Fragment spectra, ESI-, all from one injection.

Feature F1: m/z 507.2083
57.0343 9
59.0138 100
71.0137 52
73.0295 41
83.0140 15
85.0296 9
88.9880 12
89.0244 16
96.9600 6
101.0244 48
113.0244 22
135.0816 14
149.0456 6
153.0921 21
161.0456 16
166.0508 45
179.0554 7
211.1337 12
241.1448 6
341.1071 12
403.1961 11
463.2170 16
Ion C22H35O13-, likely [M-H]- of C22H36O13; structure open. Estimated probability 0.93. Energy setting: 27.5.
Peak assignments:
  57.0343 C3H5O-
  59.0138 C2H3O2-
  71.0137 C3H3O2-
  73.0295 C3H5O2-
  83.0140 C4H3O2-
  85.0296 C4H5O2-
  88.9880 C2HO4-
  89.0244 C3H5O3-
  101.0244 C4H5O3-
  113.0244 C5H5O3-
  135.0816 C9H11O-
  149.0456 C5H9O5-
  153.0921 C9H13O2-
  161.0456 C6H9O5-
  211.1337 C12H19O3-
  241.1448 C13H21O4-

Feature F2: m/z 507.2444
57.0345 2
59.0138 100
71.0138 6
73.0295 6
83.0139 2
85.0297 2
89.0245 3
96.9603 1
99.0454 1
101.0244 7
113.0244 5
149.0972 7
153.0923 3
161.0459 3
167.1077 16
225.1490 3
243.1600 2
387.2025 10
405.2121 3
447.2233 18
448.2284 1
Composition C23H39O12-; not identified further. Estimated probability 1.00. Energy setting: 27.5.
Peak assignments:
  59.0138 C2H3O2-
  71.0138 C3H3O2-
  73.0295 C3H5O2-
  101.0244 C4H5O3-
  113.0244 C5H5O3-
  149.0972 C10H13O-
  167.1077 C10H15O2-

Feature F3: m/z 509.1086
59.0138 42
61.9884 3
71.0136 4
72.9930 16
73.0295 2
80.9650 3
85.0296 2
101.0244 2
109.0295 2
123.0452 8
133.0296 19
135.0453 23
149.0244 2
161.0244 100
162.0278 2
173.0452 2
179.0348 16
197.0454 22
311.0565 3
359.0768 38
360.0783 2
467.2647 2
Ion C26H21O11-, likely [M-H]- of C26H22O11; structure open. Estimated probability 0.97. Energy setting: 27.5.
Peak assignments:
  59.0138 C2H3O2-
  72.9930 C2HO3-
  123.0452 C7H7O2-
  133.0296 C8H5O2-
  135.0453 C8H7O2-
  161.0244 C9H5O3-
  179.0348 C9H7O4-
  197.0454 C9H9O5-

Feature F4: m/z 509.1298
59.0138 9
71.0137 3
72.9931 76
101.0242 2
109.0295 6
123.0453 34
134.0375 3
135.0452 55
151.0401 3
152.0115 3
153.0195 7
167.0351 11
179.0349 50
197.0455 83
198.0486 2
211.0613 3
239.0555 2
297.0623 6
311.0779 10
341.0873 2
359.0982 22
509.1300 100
Ion C23H25O13-, likely [M-H]- of C23H26O13; structure open. Estimated probability 0.99. Energy setting: 27.5.
Peak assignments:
  59.0138 C2H3O2-
  72.9931 C2HO3-
  109.0295 C6H5O2-
  123.0453 C7H7O2-
  135.0452 C8H7O2-
  151.0401 C8H7O3-
  153.0195 C7H5O4-
  167.0351 C8H7O4-
  179.0349 C9H7O4-
  197.0455 C9H9O5-
  297.0623 C13H13O8-
  311.0779 C14H15O8-
  509.1300 C23H25O13- (precursor)

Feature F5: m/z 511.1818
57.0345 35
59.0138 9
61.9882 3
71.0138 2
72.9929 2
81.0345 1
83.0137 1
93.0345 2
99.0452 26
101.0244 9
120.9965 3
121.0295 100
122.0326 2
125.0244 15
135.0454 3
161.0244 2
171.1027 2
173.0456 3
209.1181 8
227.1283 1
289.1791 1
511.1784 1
Ion C24H31O12-, likely [M-H]- of C24H32O12; structure open. Estimated probability 0.94. Energy setting: 27.5.
Peak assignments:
  57.0345 C3H5O-
  59.0138 C2H3O2-
  99.0452 C5H7O2-
  101.0244 C4H5O3-
  121.0295 C7H5O2-
  125.0244 C6H5O3-
  209.1181 C12H17O3-
  511.1784 C24H31O12- (precursor)

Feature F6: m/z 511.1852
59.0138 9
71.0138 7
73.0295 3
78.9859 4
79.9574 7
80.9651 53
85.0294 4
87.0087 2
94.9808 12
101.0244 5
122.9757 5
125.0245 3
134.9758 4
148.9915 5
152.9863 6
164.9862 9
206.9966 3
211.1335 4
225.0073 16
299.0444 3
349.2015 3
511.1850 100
Ion C21H35O12S-, likely [M-H]- of C21H36O12S; structure open. Estimated probability 0.97. Energy setting: 27.5.
Peak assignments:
  59.0138 C2H3O2-
  71.0138 C3H3O2-
  73.0295 C3H5O2-
  78.9859 CH3O2S-
  80.9651 HO3S-
  85.0294 C4H5O2-
  87.0087 C3H3O3-
  94.9808 CH3O3S-
  101.0244 C4H5O3-
  122.9757 C2H3O4S-
  125.0245 C6H5O3-
  134.9758 C3H3O4S-
  148.9915 C4H5O4S-
  152.9863 C3H5O5S-
  164.9862 C4H5O5S-
  225.0073 C6H9O7S-
  299.0444 C9H15O9S-
  511.1850 C21H35O12S- (precursor)

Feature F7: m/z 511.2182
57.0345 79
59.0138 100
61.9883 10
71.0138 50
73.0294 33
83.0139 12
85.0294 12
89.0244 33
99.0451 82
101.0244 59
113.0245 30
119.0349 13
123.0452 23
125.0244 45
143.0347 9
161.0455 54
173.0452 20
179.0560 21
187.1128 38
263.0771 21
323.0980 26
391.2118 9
Composition C25H35O11-; not identified further. Estimated probability 1.00. Energy setting: 27.5.
Peak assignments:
  57.0345 C3H5O-
  59.0138 C2H3O2-
  71.0138 C3H3O2-
  73.0294 C3H5O2-
  83.0139 C4H3O2-
  85.0294 C4H5O2-
  89.0244 C3H5O3-
  99.0451 C5H7O2-
  101.0244 C4H5O3-
  113.0245 C5H5O3-
  119.0349 C4H7O4-
  123.0452 C7H7O2-
  125.0244 C6H5O3-
  143.0347 C6H7O4-
  161.0455 C6H9O5-
  179.0560 C6H11O6-
  187.1128 C13H15O-

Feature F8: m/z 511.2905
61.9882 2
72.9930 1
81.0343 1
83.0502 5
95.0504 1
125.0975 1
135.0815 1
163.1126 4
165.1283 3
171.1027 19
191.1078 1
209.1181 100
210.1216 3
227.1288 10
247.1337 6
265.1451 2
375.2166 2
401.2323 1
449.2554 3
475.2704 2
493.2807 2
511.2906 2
Ion C27H43O9-, likely [M-H]- of C27H44O9; structure open. Estimated probability 0.94. Energy setting: 27.5.
Peak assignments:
  83.0502 C5H7O-
  171.1027 C9H15O3-
  209.1181 C12H17O3-
  227.1288 C12H19O4-
  511.2906 C27H43O9- (precursor)

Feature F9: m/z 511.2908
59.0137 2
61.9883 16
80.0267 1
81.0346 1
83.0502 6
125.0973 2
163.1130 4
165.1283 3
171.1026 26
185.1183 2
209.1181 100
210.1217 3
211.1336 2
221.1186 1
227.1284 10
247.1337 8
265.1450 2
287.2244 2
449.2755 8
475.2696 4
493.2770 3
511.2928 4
Composition C27H43O9-; not identified further. Class: Fatty Acyls. Estimated probability 0.98. Energy setting: 27.5.
Peak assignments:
  83.0502 C5H7O-
  163.1130 C11H15O-
  171.1026 C9H15O3-
  209.1181 C12H17O3-
  511.2928 C27H43O9- (precursor)

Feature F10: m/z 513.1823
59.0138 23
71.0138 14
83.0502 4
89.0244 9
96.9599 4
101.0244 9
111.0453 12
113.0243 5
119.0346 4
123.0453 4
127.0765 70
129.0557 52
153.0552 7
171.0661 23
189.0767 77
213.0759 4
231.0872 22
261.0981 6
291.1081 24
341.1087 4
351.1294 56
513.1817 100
Ion C20H33O15-, likely [M-H]- of C20H34O15; structure open. Estimated probability 0.97. Energy setting: 27.5.
Peak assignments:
  59.0138 C2H3O2-
  71.0138 C3H3O2-
  83.0502 C5H7O-
  89.0244 C3H5O3-
  101.0244 C4H5O3-
  111.0453 C6H7O2-
  113.0243 C5H5O3-
  119.0346 C4H7O4-
  123.0453 C7H7O2-
  127.0765 C7H11O2-
  129.0557 C6H9O3-
  171.0661 C8H11O4-
  189.0767 C8H13O5-
  261.0981 C11H17O7-
  513.1817 C20H33O15- (precursor)

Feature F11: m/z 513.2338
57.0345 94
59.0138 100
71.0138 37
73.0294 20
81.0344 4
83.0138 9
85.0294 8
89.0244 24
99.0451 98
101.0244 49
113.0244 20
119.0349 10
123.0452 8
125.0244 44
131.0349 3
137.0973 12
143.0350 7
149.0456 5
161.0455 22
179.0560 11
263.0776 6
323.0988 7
Ion C25H37O11-, likely [M-H]- of C25H38O11; structure open. Estimated probability 0.99. Energy setting: 27.5.
Ranked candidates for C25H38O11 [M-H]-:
  CC1=CC(=O)CC(C)(C)C1C=CC(C)OC1OC(COC(=O)CC(C)(O)CC(=O)O)C(O)C(O)C1O (in silico), p=6%
  CC1=CC(=O)CC(C)(C)C1C=CC(C)OC1OC(CO)C(O)C(OC(=O)CC(C)(O)CC(=O)O)C1O (in silico), p=5%
  something else, p=89%
Peak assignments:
  57.0345 C3H5O-
  59.0138 C2H3O2-
  71.0138 C3H3O2-
  73.0294 C3H5O2-
  81.0344 C5H5O-
  83.0138 C4H3O2-
  85.0294 C4H5O2-
  89.0244 C3H5O3-
  99.0451 C5H7O2-
  101.0244 C4H5O3-
  113.0244 C5H5O3-
  119.0349 C4H7O4-
  123.0452 C7H7O2-
  125.0244 C6H5O3-
  137.0973 C9H13O-
  143.0350 C6H7O4-
  149.0456 C5H9O5-
  161.0455 C6H9O5-
  179.0560 C6H11O6-
  263.0776 C10H15O8-
  323.0988 C12H19O10-

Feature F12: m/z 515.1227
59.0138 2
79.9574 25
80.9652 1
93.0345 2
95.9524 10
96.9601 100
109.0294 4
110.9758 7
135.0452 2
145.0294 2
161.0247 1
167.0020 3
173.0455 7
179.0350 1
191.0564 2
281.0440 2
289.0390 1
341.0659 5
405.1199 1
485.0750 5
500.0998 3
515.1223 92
Ion C22H27O12S-, likely [M-H]- of C22H28O12S; structure open. Estimated probability 0.97. Energy setting: 27.5.
Peak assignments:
  96.9601 HO4S-
  109.0294 C6H5O2-
  110.9758 CH3O4S-
  173.0455 C7H9O5-
  515.1223 C22H27O12S- (precursor)

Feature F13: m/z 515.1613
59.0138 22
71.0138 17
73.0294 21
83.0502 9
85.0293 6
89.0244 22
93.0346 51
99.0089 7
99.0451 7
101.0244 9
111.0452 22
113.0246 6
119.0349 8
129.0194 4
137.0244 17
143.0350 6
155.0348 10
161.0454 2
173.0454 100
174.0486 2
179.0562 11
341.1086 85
Composition C19H31O16-; not identified further. Estimated probability 0.96. Energy setting: 27.5.
Peak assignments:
  59.0138 C2H3O2-
  71.0138 C3H3O2-
  73.0294 C3H5O2-
  83.0502 C5H7O-
  85.0293 C4H5O2-
  89.0244 C3H5O3-
  93.0346 C6H5O-
  99.0089 C4H3O3-
  99.0451 C5H7O2-
  101.0244 C4H5O3-
  111.0452 C6H7O2-
  113.0246 C5H5O3-
  119.0349 C4H7O4-
  137.0244 C7H5O3-
  143.0350 C6H7O4-
  155.0348 C7H7O4-
  173.0454 C7H9O5-
  179.0562 C6H11O6-

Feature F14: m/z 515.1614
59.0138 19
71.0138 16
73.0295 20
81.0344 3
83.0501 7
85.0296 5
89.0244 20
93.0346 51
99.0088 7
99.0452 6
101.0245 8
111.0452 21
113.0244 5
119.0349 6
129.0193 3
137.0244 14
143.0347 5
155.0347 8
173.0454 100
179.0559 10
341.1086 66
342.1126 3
Composition C19H31O16-; not identified further. Estimated probability 0.96. Energy setting: 27.5.
Peak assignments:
  59.0138 C2H3O2-
  71.0138 C3H3O2-
  73.0295 C3H5O2-
  83.0501 C5H7O-
  85.0296 C4H5O2-
  89.0244 C3H5O3-
  93.0346 C6H5O-
  99.0088 C4H3O3-
  99.0452 C5H7O2-
  101.0245 C4H5O3-
  111.0452 C6H7O2-
  113.0244 C5H5O3-
  119.0349 C4H7O4-
  137.0244 C7H5O3-
  143.0347 C6H7O4-
  155.0347 C7H7O4-
  173.0454 C7H9O5-
  179.0559 C6H11O6-

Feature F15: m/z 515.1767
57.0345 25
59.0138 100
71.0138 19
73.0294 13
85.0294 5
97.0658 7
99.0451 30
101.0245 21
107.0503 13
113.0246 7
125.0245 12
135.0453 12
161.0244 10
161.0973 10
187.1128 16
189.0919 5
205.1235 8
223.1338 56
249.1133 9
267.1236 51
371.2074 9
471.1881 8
Ion C23H31O13-, likely [M-H]- of C23H32O13; structure open. Estimated probability 0.93. Energy setting: 27.5.
Peak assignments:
  57.0345 C3H5O-
  59.0138 C2H3O2-
  71.0138 C3H3O2-
  73.0294 C3H5O2-
  85.0294 C4H5O2-
  97.0658 C6H9O-
  99.0451 C5H7O2-
  101.0245 C4H5O3-
  107.0503 C7H7O-
  113.0246 C5H5O3-
  125.0245 C6H5O3-
  135.0453 C8H7O2-
  161.0244 C9H5O3-
  161.0973 C11H13O-
  187.1128 C13H15O-
  189.0919 C12H13O2-
  205.1235 C13H17O2-
  249.1133 C14H17O4-
  471.1881 C22H31O11- loss of CO2

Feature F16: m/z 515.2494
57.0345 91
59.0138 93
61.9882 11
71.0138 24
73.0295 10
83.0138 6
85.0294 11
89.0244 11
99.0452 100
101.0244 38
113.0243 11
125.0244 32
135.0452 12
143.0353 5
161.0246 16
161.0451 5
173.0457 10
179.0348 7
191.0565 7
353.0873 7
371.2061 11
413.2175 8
Composition C25H39O11-; not identified further. Class: Saccharolipids. Estimated probability 1.00. Energy setting: 27.5.
Peak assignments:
  57.0345 C3H5O-
  59.0138 C2H3O2-
  71.0138 C3H3O2-
  73.0295 C3H5O2-
  83.0138 C4H3O2-
  85.0294 C4H5O2-
  89.0244 C3H5O3-
  99.0452 C5H7O2-
  101.0244 C4H5O3-
  113.0243 C5H5O3-
  125.0244 C6H5O3-
  135.0452 C8H7O2-
  143.0353 C6H7O4-
  161.0246 C9H5O3-
  173.0457 C7H9O5-
  179.0348 C9H7O4-
  191.0565 C7H11O6-

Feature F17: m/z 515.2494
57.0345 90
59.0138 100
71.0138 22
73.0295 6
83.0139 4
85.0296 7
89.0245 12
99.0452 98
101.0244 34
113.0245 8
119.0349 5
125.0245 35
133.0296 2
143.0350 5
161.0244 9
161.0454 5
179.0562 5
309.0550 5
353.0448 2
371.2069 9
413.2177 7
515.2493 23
Ion C25H39O11-, likely [M-H]- of C25H40O11; structure open. Class: Saccharolipids. Estimated probability 0.99. Energy setting: 27.5.
Peak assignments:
  57.0345 C3H5O-
  59.0138 C2H3O2-
  71.0138 C3H3O2-
  73.0295 C3H5O2-
  83.0139 C4H3O2-
  85.0296 C4H5O2-
  89.0245 C3H5O3-
  99.0452 C5H7O2-
  101.0244 C4H5O3-
  113.0245 C5H5O3-
  119.0349 C4H7O4-
  125.0245 C6H5O3-
  143.0350 C6H7O4-
  161.0244 C9H5O3-
  161.0454 C6H9O5-
  179.0562 C6H11O6-
  515.2493 C25H39O11- (precursor)

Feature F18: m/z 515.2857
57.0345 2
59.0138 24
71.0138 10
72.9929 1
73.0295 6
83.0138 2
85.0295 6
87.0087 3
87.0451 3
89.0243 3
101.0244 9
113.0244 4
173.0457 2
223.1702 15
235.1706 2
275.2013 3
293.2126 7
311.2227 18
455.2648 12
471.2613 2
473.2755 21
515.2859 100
Composition C26H43O10-; not identified further. Estimated probability 1.00. Energy setting: 27.5.
Peak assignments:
  57.0345 C3H5O-
  59.0138 C2H3O2-
  71.0138 C3H3O2-
  72.9929 C2HO3-
  73.0295 C3H5O2-
  83.0138 C4H3O2-
  85.0295 C4H5O2-
  87.0087 C3H3O3-
  87.0451 C4H7O2-
  89.0243 C3H5O3-
  101.0244 C4H5O3-
  113.0244 C5H5O3-
  173.0457 C7H9O5-
  223.1702 C14H23O2-
  235.1706 C15H23O2-
  293.2126 C18H29O3-
  471.2613 C24H39O9- loss of C2H4O
  515.2859 C26H43O10- (precursor)

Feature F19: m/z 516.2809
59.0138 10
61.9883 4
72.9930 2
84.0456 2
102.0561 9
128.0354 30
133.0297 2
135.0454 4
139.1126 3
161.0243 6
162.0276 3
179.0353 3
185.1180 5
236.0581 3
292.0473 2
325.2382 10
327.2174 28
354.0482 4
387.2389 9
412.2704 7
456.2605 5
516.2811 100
Composition C25H42NO10-; not identified further. Estimated probability 0.98. Energy setting: 27.5.
Peak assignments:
  59.0138 C2H3O2-
  72.9930 C2HO3-
  84.0456 C4H6NO-
  102.0561 C4H8NO2-
  128.0354 C5H6NO3-
  133.0297 C8H5O2-
  135.0454 C8H7O2-
  139.1126 C9H15O-
  161.0243 C9H5O3-
  179.0353 C9H7O4-
  185.1180 C10H17O3-
  236.0581 C11H10NO5-
  456.2605 C23H38NO8- loss of C2H4O2
  516.2811 C25H42NO10- (precursor)

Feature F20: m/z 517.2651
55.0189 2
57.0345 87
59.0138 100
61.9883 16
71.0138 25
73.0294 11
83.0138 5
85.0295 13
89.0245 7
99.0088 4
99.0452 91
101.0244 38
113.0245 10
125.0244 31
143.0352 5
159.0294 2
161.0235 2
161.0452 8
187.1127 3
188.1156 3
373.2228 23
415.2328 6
Composition C25H41O11-; not identified further. Estimated probability 1.00. Energy setting: 27.5.
Peak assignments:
  57.0345 C3H5O-
  59.0138 C2H3O2-
  71.0138 C3H3O2-
  73.0294 C3H5O2-
  83.0138 C4H3O2-
  85.0295 C4H5O2-
  89.0245 C3H5O3-
  99.0452 C5H7O2-
  101.0244 C4H5O3-
  113.0245 C5H5O3-
  125.0244 C6H5O3-
  143.0352 C6H7O4-
  161.0452 C6H9O5-

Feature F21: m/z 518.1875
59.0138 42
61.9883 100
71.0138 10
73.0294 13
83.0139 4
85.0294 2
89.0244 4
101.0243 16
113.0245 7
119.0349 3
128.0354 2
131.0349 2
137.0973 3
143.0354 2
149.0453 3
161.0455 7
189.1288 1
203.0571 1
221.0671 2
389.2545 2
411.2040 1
Best ion formula, uncertain: C22H32NO13-. Estimated probability 0.83. Energy setting: 27.5.
Peak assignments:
  59.0138 C2H3O2-
  71.0138 C3H3O2-
  73.0294 C3H5O2-
  89.0244 C3H5O3-
  101.0243 C4H5O3-
  113.0245 C5H5O3-
  161.0455 C6H9O5-

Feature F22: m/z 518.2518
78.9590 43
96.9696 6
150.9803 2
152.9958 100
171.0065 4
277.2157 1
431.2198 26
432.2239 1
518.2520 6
Lipid LPS 18:3 (C24H42NO9P, [M-H]-); chains and positions are not fixed. Estimated probability 0.94. Energy setting: 27.5.
Peak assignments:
  78.9590 O3P-
  96.9696 H2O4P-
  152.9958 C3H6O5P-
  518.2520 C24H41NO9P- (precursor)

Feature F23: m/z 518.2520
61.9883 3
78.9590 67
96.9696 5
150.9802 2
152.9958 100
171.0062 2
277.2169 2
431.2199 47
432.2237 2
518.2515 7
Lipid LPS 18:3 (C24H42NO9P, [M-H]-); chains and positions are not fixed. Estimated probability 0.93. Energy setting: 27.5.
Peak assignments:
  78.9590 O3P-
  96.9696 H2O4P-
  152.9958 C3H6O5P-
  518.2515 C24H41NO9P- (precursor)

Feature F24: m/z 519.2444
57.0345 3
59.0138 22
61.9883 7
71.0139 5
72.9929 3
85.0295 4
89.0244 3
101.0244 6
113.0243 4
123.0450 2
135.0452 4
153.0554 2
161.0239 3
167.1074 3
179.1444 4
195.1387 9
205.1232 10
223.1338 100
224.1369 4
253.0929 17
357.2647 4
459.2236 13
Composition C24H39O12-; not identified further. Estimated probability 0.98. Energy setting: 27.5.
Peak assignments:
  59.0138 C2H3O2-
  71.0139 C3H3O2-
  101.0244 C4H5O3-
  205.1232 C13H17O2-
  223.1338 C13H19O3-
  253.0929 C9H17O8-

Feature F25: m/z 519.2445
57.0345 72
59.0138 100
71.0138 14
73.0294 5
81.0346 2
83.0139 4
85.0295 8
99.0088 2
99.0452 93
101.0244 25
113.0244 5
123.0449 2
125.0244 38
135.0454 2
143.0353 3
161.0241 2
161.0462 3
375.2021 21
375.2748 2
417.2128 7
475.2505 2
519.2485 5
Ion C24H39O12-, likely [M-H]- of C24H40O12; structure open. Estimated probability 0.99. Energy setting: 27.5.
Peak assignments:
  57.0345 C3H5O-
  59.0138 C2H3O2-
  71.0138 C3H3O2-
  73.0294 C3H5O2-
  85.0295 C4H5O2-
  99.0452 C5H7O2-
  101.0244 C4H5O3-
  113.0244 C5H5O3-
  125.0244 C6H5O3-
  519.2485 C24H39O12- (precursor)

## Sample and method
Organism listed for the study: Canna indica
MS platform: Q Exactive
Title: Reference metabolome of Canna indica, several tissues, redundant spectra removed
